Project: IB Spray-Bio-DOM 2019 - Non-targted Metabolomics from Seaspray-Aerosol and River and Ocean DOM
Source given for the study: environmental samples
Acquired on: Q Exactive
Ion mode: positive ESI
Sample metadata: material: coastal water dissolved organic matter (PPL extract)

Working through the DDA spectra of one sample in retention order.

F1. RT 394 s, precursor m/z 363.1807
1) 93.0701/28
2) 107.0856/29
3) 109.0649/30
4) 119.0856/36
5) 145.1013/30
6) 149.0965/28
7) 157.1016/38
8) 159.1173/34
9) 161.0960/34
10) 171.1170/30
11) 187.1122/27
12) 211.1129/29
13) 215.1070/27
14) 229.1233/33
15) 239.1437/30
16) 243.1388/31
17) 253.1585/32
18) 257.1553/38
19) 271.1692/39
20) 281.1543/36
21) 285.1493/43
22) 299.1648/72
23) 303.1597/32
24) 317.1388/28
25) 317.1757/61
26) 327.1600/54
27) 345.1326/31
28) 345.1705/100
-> No confident match or formula.

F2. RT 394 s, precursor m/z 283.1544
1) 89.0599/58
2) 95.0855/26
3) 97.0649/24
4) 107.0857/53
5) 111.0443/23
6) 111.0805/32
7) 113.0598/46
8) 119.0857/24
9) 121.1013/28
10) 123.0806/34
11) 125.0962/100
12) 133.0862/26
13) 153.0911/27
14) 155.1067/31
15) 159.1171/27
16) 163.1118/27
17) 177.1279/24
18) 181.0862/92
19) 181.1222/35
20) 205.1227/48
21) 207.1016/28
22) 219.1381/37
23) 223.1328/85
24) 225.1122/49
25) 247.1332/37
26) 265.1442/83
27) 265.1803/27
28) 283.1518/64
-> No annotation.

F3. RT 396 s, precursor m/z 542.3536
1) 89.0598/11 "C4H9O2+"
2) 97.1013/3
3) 99.0441/3
4) 125.0964/4 "C8H13O+"
5) 133.0860/7 "C6H13O3+"
6) 177.1120/2
7) 197.1174/2
8) 215.1282/100 "C11H19O4+"
9) 259.1543/19 "C13H23O5+"
10) 303.1808/18
11) 347.2065/8
12) 391.2320/4
13) 435.2602/3
14) 479.2858/18 "C23H43O10+"
15) 497.2972/3
16) 542.3557/14 "precursor"
-> Ion C25H52NO11+, likely [M+NH4]+ of C25H48O11; structure open. Confidence 0.94.

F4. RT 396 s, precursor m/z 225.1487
1) 81.0702/2 "C6H9+"
2) 85.0287/3
3) 93.0700/2 "C7H9+"
4) 95.0856/4 "C7H11+"
5) 99.0442/2
6) 105.0700/4 "C8H9+"
7) 107.0856/5 "C8H11+"
8) 109.0649/2
9) 109.1013/4 "C8H13+"
10) 119.0857/4 "C9H11+"
11) 121.1013/100 "C9H13+"
12) 123.0806/4 "C8H11O+"
13) 123.1170/4 "C9H15+"
14) 137.0963/2
15) 147.1171/2 "C11H15+"
16) 149.0963/8 "C10H13O+"
17) 151.0756/2
18) 161.1327/13 "C12H17+"
19) 165.0911/3 "C10H13O2+"
20) 165.1276/2 "C11H17O+"
21) 167.1070/3 "C10H15O2+"
22) 179.1432/9 "C12H19O+"
23) 189.1277/2 "C13H17O+"
24) 207.1383/37 "C13H19O2+"
25) 225.1485/20 "precursor"
-> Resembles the [M+H]+ spectrum of 2-Methyl-3-methoxy-4-phenylbutyric acid (COC(Cc1ccccc1)C(C)C(=O)O, m/z 209.1172); the precursor differs by +CH4. That gives C13H20O3 ([M+H]+). The formula is firmer than the structure.

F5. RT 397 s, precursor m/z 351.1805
1) 79.0545/5 "C6H7+"
2) 81.0701/14 "C6H9+"
3) 83.0493/3
4) 87.0442/2
5) 89.0598/31 "C4H9O2+"
6) 93.0700/14 "C7H9+"
7) 95.0856/9 "C7H11+"
8) 97.0649/9 "C6H9O+"
9) 97.1012/6 "C7H13+"
10) 99.0441/6 "C5H7O2+"
11) 107.0703/2
12) 111.1168/5 "C8H15+"
13) 121.1013/28 "C9H13+"
14) 133.0860/10 "C6H13O3+"
15) 139.1118/55 "C9H15O+"
16) 157.1224/7 "C9H17O2+"
17) 177.1123/3
18) 183.1381/100 "C11H19O2+"
19) 195.1229/4 "C8H19O5+"
20) 201.1486/21 "C11H21O3+"
21) 245.1750/17
22) 289.2013/3
23) 333.2279/16
-> Best ion formula, uncertain: C19H27O6+. Confidence 0.84.
